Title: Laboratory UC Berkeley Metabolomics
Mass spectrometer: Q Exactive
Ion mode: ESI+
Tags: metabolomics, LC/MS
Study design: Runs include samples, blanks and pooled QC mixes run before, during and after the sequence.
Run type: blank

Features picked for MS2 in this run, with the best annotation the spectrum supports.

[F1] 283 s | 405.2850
strong (>30%): 277.2162 [C18H29O2+]
medium (5-30%): 69.0702 [C5H9+] 71.0858 [C5H11+] 81.0700 [C6H9+] 85.1013 [C6H13+] 89.0598 [C4H9O2+] 93.0699 [C7H9+] 95.0492 [C6H7O+] 95.0855 [C7H11+] 97.0648 [C6H9O+] 113.0962 [C7H13O+] 121.1015 [C9H13+] 139.1121 [C9H15O+] 147.1172 [C11H15+] 151.1119 [C10H15O+] 165.1275 [C11H17O+] 278.2197 295.2268 [C18H31O3+]
Annotation?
Ion C21H41O7+, likely [M+H]+ of C21H40O7; structure open. Class: Fatty Acyls. Confidence 0.95.

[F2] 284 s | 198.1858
strong (>30%): 141.1390 158.1540 [C9H20NO+ (loss of C3H4)] 163.1481 [C12H19+ (loss of H2O + NH3)] 170.1778 198.1857 [C12H24NO+ precursor]
medium (5-30%): 55.0547 [C4H7+] 57.0704 [C4H9+] 69.0702 [C5H9+] 81.0700 [C6H9+] 83.0856 [C6H11+] 85.0649 [C5H9O+] 95.0855 [C7H11+] 97.1012 [C7H13+] 107.0856 [C8H11+ (loss of C4H13NO)] 121.1014 [C9H13+ (loss of C3H11NO)] 123.1170 [C9H15+ (loss of C3H9NO)] 125.0963 [C8H13O+ (loss of C4H11N)] 181.1589 [C12H21O+ (loss of NH3)]
Which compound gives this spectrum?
The ion is C12H24NO+. Confidence 1.00.

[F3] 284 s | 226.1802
strong (>30%): 81.0700 [C6H9+] 83.0856 [C6H11+] 95.0856 [C7H11+] 163.1481 [C12H19+ (loss of CH5NO2)] 180.1749 [C12H22N+ (loss of CH2O2)] 209.1539 226.1802 [C13H24NO2+ precursor]
medium (5-30%): 55.0547 [C4H7+] 57.0703 [C4H9+] 67.0546 [C5H7+] 69.0702 [C5H9+] 93.0699 [C7H9+] 97.1013 [C7H13+] 107.0856 [C8H11+] 121.1014 [C9H13+] 181.1590 [C12H21O+ (loss of CH3NO)] 181.1783 208.1698
What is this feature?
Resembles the [M+H-H2O]+ spectrum of FA 13:1;O2 (m/z 227.1642); the precursor differs by +HN -O. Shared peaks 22, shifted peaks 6. Ion formula C13H24NO2+. The formula is firmer than the structure.

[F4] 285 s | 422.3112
strong (>30%): 277.2161 [C18H29O2+]
medium (5-30%): 71.0858 [C5H11+] 81.0700 [C6H9+] 85.1012 [C6H13+] 93.0699 [C7H9+] 95.0855 [C7H11+] 99.0805 [C6H11O+] 113.0962 [C7H13O+] 121.1013 [C9H13+] 139.1121 [C9H15O+] 151.1118 [C10H15O+] 165.1275 [C11H17O+] 278.2195 288.1545 295.2267 [C18H31O3+] 351.2530 [C21H35O4+ (loss of H9NO3)] 369.2635 [C21H37O5+ (loss of 2 H2O + NH3)] 387.2740 [C21H39O6+ (loss of H2O + NH3)]
What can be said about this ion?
Ion C21H44NO7+, likely [M+NH4]+ of C21H40O7; structure open. Class: Fatty Acyls. Confidence 0.97.

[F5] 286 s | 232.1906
strong (>30%): 55.0547 [C4H7+] 57.0704 [C4H9+] 67.0546 [C5H7+] 69.0702 [C5H9+] 72.0447 [C3H6NO+] 81.0700 [C6H9+] 83.0856 [C6H11+] 93.0700 [C7H9+] 95.0855 [C7H11+] 97.0649 [C6H9O+] 100.0757 [C5H10NO+] 107.0856 [C8H11+] 109.1014 [C8H13+] 151.1483 [C11H19+ (loss of CH7NO3)]
medium (5-30%): 97.1012 [C7H13+] 111.0806 [C7H11O+] 114.0915 [C6H12NO+] 149.1326 [C11H17+ (loss of CH9NO3)]
Best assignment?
The ion is C12H26NO3+. Confidence 0.91.

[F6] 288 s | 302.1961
strong (>30%): 81.0700 [C6H9+] 95.0856 [C7H11+] 97.0649 [C6H9O+] 99.0441 [C5H7O2+] 99.0805 [C6H11O+] 101.0599 [C5H9O2+] 107.0856 [C8H11+] 109.0650 [C7H9O+] 109.1013 [C8H13+] 111.0805 [C7H11O+] 113.0598 [C6H9O2+] 121.1014 [C9H13+] 123.0806 [C8H11O+] 123.1171 [C9H15+] 125.0964 [C8H13O+] 127.0756 [C7H11O2+] 167.1067 [C10H15O2+] 223.1694 [C14H23O2+ (loss of CH5NO3)]
Best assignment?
The ion is C15H28NO5+. Confidence 0.97.

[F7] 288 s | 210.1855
strong (>30%): 210.1855 [C13H24NO+ precursor]
medium (5-30%): 57.0704 [C4H9+] 67.0545 [C5H7+] 69.0702 [C5H9+] 81.0700 [C6H9+] 83.0857 [C6H11+] 85.0648 [C5H9O+] 93.0700 [C7H9+] 95.0855 [C7H11+] 107.0856 [C8H11+] 109.1013 [C8H13+] 119.0858 121.1014 [C9H13+ (loss of C4H11NO)] 133.1015 [C10H13+ (loss of C3H11NO)] 135.1171 [C10H15+ (loss of C3H9NO)] 151.1118 [C10H15O+ (loss of C3H9N)] 175.1483 [C13H19+ (loss of H2O + NH3)] 193.1592 [C13H21O+ (loss of NH3)]
Which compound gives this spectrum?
The ion is C13H24NO+. Confidence 0.96.

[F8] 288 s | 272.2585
strong (>30%): 57.0704 [C4H9+] 69.0702 [C5H9+] 71.0858 [C5H11+] 81.0700 [C6H9+] 83.0857 [C6H11+] 95.0856 [C7H11+] 97.1012 [C7H13+] 109.1014 [C8H13+] 111.1170 [C8H15+] 121.1014 [C9H13+] 212.2375 [C14H30N+ (loss of C2H4O2)]
medium (5-30%): 55.0547 [C4H7+] 85.1013 [C6H13+] 97.0648 [C6H9O+] 99.0804 [C6H11O+] 125.1327 [C9H17+] 213.2215 [C14H29O+ (loss of C2H5NO)] 272.2585 [C16H34NO2+ precursor]
Best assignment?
The ion is C16H34NO2+. Confidence 1.00.

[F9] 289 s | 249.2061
strong (>30%): 59.0496 [C3H7O+]
medium (5-30%): 57.0704 [C4H9+] 232.2062
weak (<5%): 60.0530 115.1121 123.0807
Annotation?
Ion C13H29O4+, likely [M+H]+ of C13H28O4; structure open. Class: Organooxygen compounds. Confidence 0.96.
Possible structures for C13H28O4 [M+H]+ (probability): 2-[2-(2-butoxypropoxy)propoxy]propan-1-ol, CCCCOC(C)COC(C)COC(C)CO (0.06); 3-[3-(3-butoxypropoxy)propoxy]propan-1-ol, CCCCOCCCOCCCOCCCO (0.06); other (0.88)

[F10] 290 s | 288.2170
strong (>30%): 83.0857 [C6H11+] 90.9767 95.0856 [C7H11+] 97.0649 [C6H9O+] 107.0857 [C8H11+] 109.1014 [C8H13+] 111.0806 [C7H11O+] 115.0756 [C6H11O2+] 119.0858 [C9H11+] 121.1014 [C9H13+] 149.1327 [C11H17+] 179.1069 189.1642 [C14H21+ (loss of CH9NO4)] 217.1590 [C15H21O+ (loss of H9NO3)] 225.1848 [C14H25O2+ (loss of CH5NO2)] 226.1801 [C13H24NO2+ (loss of C2H6O2)] 235.1694 [C15H23O2+ (loss of 2 H2O + NH3)] 253.1800 [C15H25O3+ (loss of H2O + NH3)]
Best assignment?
The ion is C15H30NO4+. Confidence 1.00.

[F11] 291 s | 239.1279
strong (>30%): 59.0496 [C3H7O+] 105.0336 [C7H5O+] 123.0806 [C8H11O+] 163.0753 [C10H11O2+ (loss of C3H8O2)]
medium (5-30%): 69.0702 [C5H9+] 81.0701 [C6H9+] 83.0856 [C6H11+] 89.0597 [C4H9O2+] 95.0856 [C7H11+] 97.1013 [C7H13+] 101.0598 [C5H9O2+] 106.0370 107.0856 [C8H11+] 109.1013 [C8H13+] 121.1014 [C9H13+] 163.1117 [C11H15O+ (loss of C2H4O3)] 164.0789 198.2221
What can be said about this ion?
Ion C13H19O4+, likely [M+H]+ of C13H18O4; structure open. Confidence 0.91.

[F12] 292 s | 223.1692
strong (>30%): 81.0701 [C6H9+] 85.0649 [C5H9O+] 95.0856 [C7H11+] 107.0857 [C8H11+] 109.1014 [C8H13+] 119.0858 [C9H11+] 121.1014 [C9H13+] 123.0807 [C8H11O+] 147.1171 [C11H15+ (loss of C3H8O2)] 149.1327 [C11H17+ (loss of C3H6O2)] 165.1277 [C11H17O+ (loss of C3H6O)]
medium (5-30%): 69.0702 [C5H9+] 93.0699 [C7H9+] 113.9639 123.1171 [C9H15+] 133.1016 [C10H13+ (loss of C4H10O2)] 141.9589 161.1324 [C12H17+ (loss of C2H6O2)]
Annotation?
The ion is C14H23O2+. Confidence 1.00.

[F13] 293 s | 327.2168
strong (>30%): 81.0700 [C6H9+] 95.0855 [C7H11+] 109.0649 [C7H9O+] 123.0805 [C8H11O+] 151.0755 [C9H11O2+] 291.1954 [C18H27O3+ (loss of 2 H2O)]
medium (5-30%): 67.0546 [C5H7+] 93.0699 [C7H9+] 95.0492 [C6H7O+] 97.0648 [C6H9O+] 107.0856 [C8H11+] 121.1013 [C9H13+] 127.0757 [C7H11O2+] 135.1171 [C10H15+] 195.1382 [C12H19O2+] 235.1691 [C15H23O2+ (loss of C3H8O3)] 273.1848 [C18H25O2+ (loss of 3 H2O)] 293.2112
Best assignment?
The ion is C18H31O5+. Confidence 0.99.

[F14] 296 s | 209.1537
strong (>30%): 95.0856 [C7H11+] 209.1539 [C13H21O2+ precursor]
medium (5-30%): 57.0704 [C4H9+] 81.0700 [C6H9+] 84.9598 93.0699 [C7H9+] 107.0856 [C8H11+] 109.0650 [C7H9O+] 109.1013 [C8H13+] 121.1014 [C9H13+ (loss of C4H8O2)] 123.0807 [C8H11O+ (loss of C5H10O)] 133.1014 [C10H13+ (loss of C3H8O2)] 135.1170 [C10H15+ (loss of C3H6O2)] 137.0965 [C9H13O+ (loss of C4H8O)] 151.1119 [C10H15O+ (loss of C3H6O)] 153.0911 [C9H13O2+ (loss of C4H8)] 175.1485 193.1593
Annotation?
The ion is C13H21O2+. Confidence 0.94.

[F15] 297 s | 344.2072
strong (>30%): 67.0546 [C5H7+] 81.0700 [C6H9+] 89.0598 [C4H9O2+] 95.0855 [C7H11+] 96.9952 97.0649 [C6H9O+] 99.0440 [C5H7O2+] 99.0805 [C6H11O+] 109.0649 [C7H9O+] 109.1014 [C8H13+] 121.1013 [C9H13+] 123.0806 [C8H11O+] 133.0862 [C6H13O3+] 226.2166 [C14H28NO+] 291.1954 327.2345
medium (5-30%): 111.0806 [C7H11O+] 169.0860 [C9H13O3+]
Annotation?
The ion is C17H30NO6+. Confidence 0.93.

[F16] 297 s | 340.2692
strong (>30%): 85.1013 [C6H13+] 89.0598 [C4H9O2+] 133.0863 [C6H13O3+]
medium (5-30%): 57.0704 [C4H9+] 69.0702 [C5H9+] 90.9767 97.0650 [C6H9O+] 123.0418 123.0806 [C8H11O+] 137.0574 173.1539 [C10H21O2+] 177.1121 [C8H17O4+] 239.1489 [C10H23O6+] 323.2425 [C16H35O6+ (loss of NH3)]
weak (<5%): 73.0650 [C4H9O+] 90.0631 121.1014 [C9H13+] 324.2463
What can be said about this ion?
Ion C16H38NO6+, likely [M+NH4]+ of C16H34O6; structure open. Class: Organooxygen compounds. Confidence 0.96.
Possible structures for C16H34O6 [M+NH4]+ (probability): 2-[2-[2-[2-(2-hexoxyethoxy)ethoxy]ethoxy]ethoxy]ethanol, CCCCCCOCCOCCOCCOCCOCCO (0.30); CC(C)CCCOCCOCCOCCOCCOCCO (0.12); CCC(C)CCOCCOCCOCCOCCOCCO (0.11); other (0.47)

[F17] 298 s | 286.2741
strong (>30%): 55.0548 [C4H7+] 57.0704 [C4H9+] 69.0702 [C5H9+] 71.0859 [C5H11+] 83.0857 [C6H11+] 85.1013 [C6H13+] 95.0856 [C7H11+] 97.1012 [C7H13+] 109.1014 [C8H13+] 111.1170 [C8H15+] 149.1327 [C11H17+] 189.1642 226.2530 [C15H32N+ (loss of C2H4O2)] 253.1799
medium (5-30%): 97.0649 [C6H9O+] 125.1328 [C9H17+] 179.1070 227.2371 [C15H31O+ (loss of C2H5NO)]
Identity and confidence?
The ion is C17H36NO2+. Confidence 1.00.

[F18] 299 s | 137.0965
strong (>30%): 81.0700 [C6H9+ (loss of C3H4O)] 95.0856 [C7H11+ (loss of C2H2O)] 111.0554 121.1014 137.0965 [C9H13O+ precursor]
medium (5-30%): 55.0547 [C4H7+ (loss of C5H6O)] 56.9653 67.0546 [C5H7+ (loss of C4H6O)] 69.0702 [C5H9+ (loss of C4H4O)] 93.0700 [C7H9+ (loss of C2H4O)] 96.0888 97.0397 97.0650 [C6H9O+ (loss of C3H4)] 109.1013 [C8H13+ (loss of CO)] 113.9639 121.0399 122.0727 128.9509
What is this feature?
The ion is C9H13O+. Confidence 1.00.

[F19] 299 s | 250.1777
strong (>30%): 250.1777 [C13H25NNaO2+ precursor]
medium (5-30%): 59.0496 [C3H7O+]
weak (<5%): 57.0704 [C4H9+] 60.0529 95.0856 107.0855 109.1013 115.1118 117.0911 121.1014 123.0807 [C8H11O+] 147.1171 149.0598 196.0609 205.1228 224.0917 233.1173
What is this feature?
The ion is C13H25NNaO2+. Another ion of the same compound would help confirm this. Confidence 0.98.

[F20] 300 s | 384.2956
strong (>30%): 85.1013 [C6H13+] 89.0598 [C4H9O2+] 133.0862 [C6H13O3+]
medium (5-30%): 69.0702 [C5H9+] 73.0651 [C4H9O+] 97.0647 [C6H9O+] 123.0419 123.0807 [C8H11O+] 129.1277 [C8H17O+] 173.1539 [C10H21O2+] 177.1124 [C8H17O4+] 195.1234 [C8H19O5+] 217.1803 283.1748 [C12H27O7+] 367.2690 [C18H39O7+ (loss of NH3)]
weak (<5%): 90.0633 137.0580 368.2735
Identity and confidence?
Ion C18H42NO7+, likely [M+NH4]+ of C18H38O7; structure open. Class: Organooxygen compounds. Confidence 0.95.
Possible structures for C18H38O7 [M+NH4]+ (probability): CCCCCCOCCOCCOCCOCCOCCOCCO (0.16); CCC(C)CCOCCOCCOCCOCCOCCOCCO (0.10); CC(C)CCCOCCOCCOCCOCCOCCOCCO (in silico) (0.04); other (0.70)

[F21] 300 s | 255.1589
strong (>30%): 69.0702 [C5H9+] 81.0701 [C6H9+] 83.0857 [C6H11+] 95.0856 [C7H11+] 97.0648 [C6H9O+] 109.1013 [C8H13+] 121.1014 [C9H13+] 123.0806 [C8H11O+] 137.0965 [C9H13O+] 159.1168 [C12H15+ (loss of C2H8O4)] 237.1849
medium (5-30%): 71.0495 [C4H7O+] 97.1013 [C7H13+] 99.0441 [C5H7O2+] 119.0857 [C9H11+] 135.1171 [C10H15+] 177.1276 [C12H17O+ (loss of C2H6O3)] 197.1178 [C11H17O3+ (loss of C3H6O)]
Annotation?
The ion is C14H23O4+. Confidence 0.97.

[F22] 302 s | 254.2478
strong (>30%): 69.0702 [C5H9+] 95.0855 [C7H11+] 121.1014 [C9H13+] 137.0965 [C9H13O+] 159.1169 254.2478 [C16H32NO+ precursor]
medium (5-30%): 57.0704 [C4H9+] 83.0856 [C6H11+] 97.0648 [C6H9O+] 97.1013 [C7H13+] 100.0757 [C5H10NO+] 109.1013 [C8H13+] 123.0806 [C8H11O+] 135.1172 [C10H15+] 177.1277 195.1385 197.1177 212.2374 [C14H30N+ (loss of C2H2O)]
Identity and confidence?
The ion is C16H32NO+. Confidence 0.99.

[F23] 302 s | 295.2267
strong (>30%): 71.0858 [C5H11+] 277.2162 [C18H29O2+ (loss of H2O)] 295.2267 [C18H31O3+ precursor]
medium (5-30%): 67.0546 [C5H7+] 69.0702 [C5H9+] 79.0544 [C6H7+] 81.0700 [C6H9+] 93.0699 [C7H9+] 95.0491 [C6H7O+] 95.0855 [C7H11+] 99.0805 [C6H11O+] 107.0856 [C8H11+] 109.1013 [C8H13+] 121.1013 [C9H13+] 133.1015 [C10H13+] 137.0965 [C9H13O+] 151.1118 [C10H15O+] 278.2195
Best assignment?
The ion is C18H31O3+. Confidence 1.00.

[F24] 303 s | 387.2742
strong (>30%): 55.0547 [C4H7+] 57.0704 [C4H9+] 67.0546 [C5H7+] 81.0700 [C6H9+] 83.0857 [C6H11+] 85.1013 [C6H13+] 89.0597 93.0699 [C7H9+] 95.0856 [C7H11+] 113.0962 [C7H13O+] 121.1014 [C9H13+] 139.1121 [C9H15O+] 143.0106 165.1276 [C11H17O+] 243.0991 277.2162 [C18H29O2+] 295.2265 [C18H31O3+ (loss of C3H8O3)] 343.1881
What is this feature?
Best ion formula, uncertain: C21H39O6+. Confidence 0.85.

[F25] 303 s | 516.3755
strong (>30%): 85.1013 [C6H13+] 89.0598 [C4H9O2+] 133.0862 [C6H13O3+]
medium (5-30%): 69.0703 [C5H9+] 73.0650 [C4H9O+] 87.0442 [C4H7O2+] 88.0758 117.0910 [C6H13O2+] 123.0809 [C8H11O+] 129.1278 [C8H17O+] 173.1538 [C10H21O2+] 177.1123 [C8H17O4+] 217.1805 [C12H25O3+] 227.2006 [C14H27O2+] 288.2533
weak (<5%): 57.0704 90.0632 289.2577
What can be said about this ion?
Ion C24H54NO10+, likely [M+NH4]+ of C24H50O10; structure open. Class: Organooxygen compounds. Confidence 0.94.
Possible structures for C24H50O10 [M+NH4]+ (probability): CCCCCCOCCOCCOCCOCCOCCOCCOCCOCCOCCO (0.47); CCC(C)CCOCCOCCOCCOCCOCCOCCOCCOCCOCCO (in silico) (0.03); other (0.50)

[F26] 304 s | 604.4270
strong (>30%): 89.0598 [C4H9O2+] 133.0862 [C6H13O3+]
medium (5-30%): 69.0702 [C5H9+] 85.1013 [C6H13+] 87.0442 [C4H7O2+] 97.0650 [C6H9O+] 117.0914 [C6H13O2+] 129.1277 [C8H17O+] 173.1540 [C10H21O2+] 177.1127 [C8H17O4+] 375.2113 376.2150
weak (<5%): 57.0704 [C4H9+] 73.0651 [C4H9O+] 90.0633 91.8897 123.0419 123.0806 [C8H11O+]
Which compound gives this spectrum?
Ion C28H62NO12+, likely [M+NH4]+ of C28H58O12; structure open. Class: Organooxygen compounds. Confidence 0.95.
Possible structures for C28H58O12 [M+NH4]+ (probability): CCCCCCOCCOCCOCCOCCOCCOCCOCCOCCOCCOCCOCCO (0.49); CCC(C)CCOCCOCCOCCOCCOCCOCCOCCOCCOCCOCCOCCO (in silico) (0.04); other (0.47)

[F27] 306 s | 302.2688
strong (>30%): 74.0967 302.2690 [C17H36NO3+ precursor]
medium (5-30%): 57.0704 [C4H9+] 69.0702 [C5H9+] 73.0287 [C3H5O2+] 81.0701 [C6H9+] 83.0857 [C6H11+] 88.0758 95.0856 [C7H11+] 97.0649 [C6H9O+] 99.0441 [C5H7O2+] 99.0805 [C6H11O+] 109.1014 [C8H13+] 113.0599 [C6H9O2+] 123.0806 [C8H11O+] 123.1170 [C9H15+] 230.2478 [C14H32NO+ (loss of C3H4O2)] 256.2635 [C16H34NO+ (loss of CH2O2)]
Identity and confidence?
The ion is C17H36NO3+. Confidence 0.97.

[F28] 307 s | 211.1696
strong (>30%): 55.0547 [C4H7+] 67.0546 [C5H7+] 69.0702 [C5H9+] 81.0700 [C6H9+] 83.0856 [C6H11+] 95.0855 [C7H11+] 97.1012 [C7H13+] 109.1013 [C8H13+] 119.0857 133.1014 [C10H13+ (loss of C3H10O2)] 175.1483 [C13H19+ (loss of 2 H2O)]
medium (5-30%): 91.0542 [C7H7+] 93.0699 [C7H9+] 97.0648 [C6H9O+] 105.0700 [C8H9+] 107.0856 [C8H11+] 147.1171 [C11H15+ (loss of C2H8O2)] 193.1592 [C13H21O+ (loss of H2O)]
What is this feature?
The ion is C13H23O2+. Confidence 1.00.

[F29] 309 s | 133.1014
strong (>30%): 89.0020 91.0542 [C7H7+ (loss of C3H6)] 105.0698 [C8H9+ (loss of C2H4)] 105.0731 133.1012 [C10H13+ precursor]
medium (5-30%): 72.0810 77.0420 79.0544 [C6H7+ (loss of C4H6)] 87.0625 92.0574 93.0365 93.0700 [C7H9+ (loss of C3H4)] 98.0073 106.0729 106.0765 107.0856 [C8H11+ (loss of C2H2)] 117.9595 131.0856
What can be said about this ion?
The ion is C10H13+. Confidence 0.98.
